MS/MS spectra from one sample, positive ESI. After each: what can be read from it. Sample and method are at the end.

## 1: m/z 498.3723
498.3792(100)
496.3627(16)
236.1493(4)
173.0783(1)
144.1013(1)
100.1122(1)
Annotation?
Peaks explained: 236.1493 C10H22NO5+, 144.1013 C7H14NO2+, 100.1122 C6H14N+. [M+H]+ of LDGTS 18:2, C28H51NO6 (rule-based lipid annotation). Elutes at 8.3 min.

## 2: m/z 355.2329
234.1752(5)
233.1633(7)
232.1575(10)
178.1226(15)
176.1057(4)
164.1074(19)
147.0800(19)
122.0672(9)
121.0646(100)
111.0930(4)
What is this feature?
Assigned ions: 147.0800 C10H11O+, 121.0646 C8H9O+. Likely formula C22H30N2O2 ([M+H]+, ion C22H31N2O2+). Elutes at 6.7 min.

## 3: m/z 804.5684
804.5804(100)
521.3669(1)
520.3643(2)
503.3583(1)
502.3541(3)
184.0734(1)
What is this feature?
Likely formula C50H77NO7 ([M+H]+, ion C50H78NO7+). Elutes at 10.3 min.

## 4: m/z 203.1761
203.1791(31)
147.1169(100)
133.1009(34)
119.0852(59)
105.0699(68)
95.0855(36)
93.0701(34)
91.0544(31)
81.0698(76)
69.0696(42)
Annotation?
Peaks explained: 147.1169 C11H15+, 119.0852 C9H11+, 105.0699 C8H9+, 95.0855 C7H11+, 81.0698 C6H9+, 69.0696 C5H9+. Composition C15H23+; not identified further. Elutes at 9.0 min.

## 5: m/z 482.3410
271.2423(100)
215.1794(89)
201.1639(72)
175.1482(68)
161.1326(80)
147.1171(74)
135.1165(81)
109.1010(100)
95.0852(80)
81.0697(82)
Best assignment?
Fragment formulas: 271.2423 C20H31+, 215.1794 C16H23+, 109.1010 C8H13+, 81.0697 C6H9+. Likely formula C27H44O6 ([M+NH4]+, ion C27H48NO6+). Likely class: Prenol lipids. Elutes at 9.9 min.

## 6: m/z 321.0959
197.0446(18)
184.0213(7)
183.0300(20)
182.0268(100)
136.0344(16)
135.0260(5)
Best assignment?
Unknown. Elutes at 5.9 min.

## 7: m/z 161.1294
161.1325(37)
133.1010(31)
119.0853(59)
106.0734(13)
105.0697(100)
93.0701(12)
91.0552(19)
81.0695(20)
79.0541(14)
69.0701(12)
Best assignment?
Assigned ions: 133.1010 C10H13+, 119.0853 C9H11+, 105.0697 C8H9+, 81.0695 C6H9+. Composition C12H17+; not identified further. Elutes at 7.1 min.

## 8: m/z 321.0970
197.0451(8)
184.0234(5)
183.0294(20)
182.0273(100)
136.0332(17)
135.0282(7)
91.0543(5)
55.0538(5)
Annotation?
Unassigned. Elutes at 5.9 min.

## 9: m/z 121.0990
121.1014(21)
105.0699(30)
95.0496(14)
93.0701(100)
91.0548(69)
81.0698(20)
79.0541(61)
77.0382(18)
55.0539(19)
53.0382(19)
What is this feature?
Fragments: 93.0701 C7H9+, 91.0548 C7H7+, 79.0541 C6H7+. Composition C9H13+; not identified further. Elutes at 9.7 min.

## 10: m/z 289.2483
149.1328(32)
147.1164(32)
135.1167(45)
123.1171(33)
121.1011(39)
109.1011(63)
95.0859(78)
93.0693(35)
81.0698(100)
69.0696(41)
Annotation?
Composition C20H33O+; not identified further. Elutes at 8.8 min.

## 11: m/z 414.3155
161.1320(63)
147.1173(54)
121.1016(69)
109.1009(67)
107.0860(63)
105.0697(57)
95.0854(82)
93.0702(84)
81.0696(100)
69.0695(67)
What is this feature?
Likely formula C23H40O5 ([M+NH4]+, ion C23H44NO5+). Likely class: Prenol lipids. Elutes at 8.9 min.

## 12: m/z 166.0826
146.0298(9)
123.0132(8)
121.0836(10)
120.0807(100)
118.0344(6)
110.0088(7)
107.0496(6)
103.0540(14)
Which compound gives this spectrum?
Likely formula C9H11NO2 ([M+H]+, ion C9H12NO2+). Elutes at 1.5 min.

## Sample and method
Source: Taonia atomaria
MS platform: LCMS q-Tof
Preparation in this study: Fronds dipped 5 s in methanol; UHPLC (Kinetex phenylhexyl) with Bruker QToF Impact II, positive ESI; XCMS processing.
Material: algal surface extract
Extract: methanol, 5 s dip
Study: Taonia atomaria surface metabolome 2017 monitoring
Tags: Seaweed, Taonia atomaria, Surface metabolome, Epibiosis, LCMS
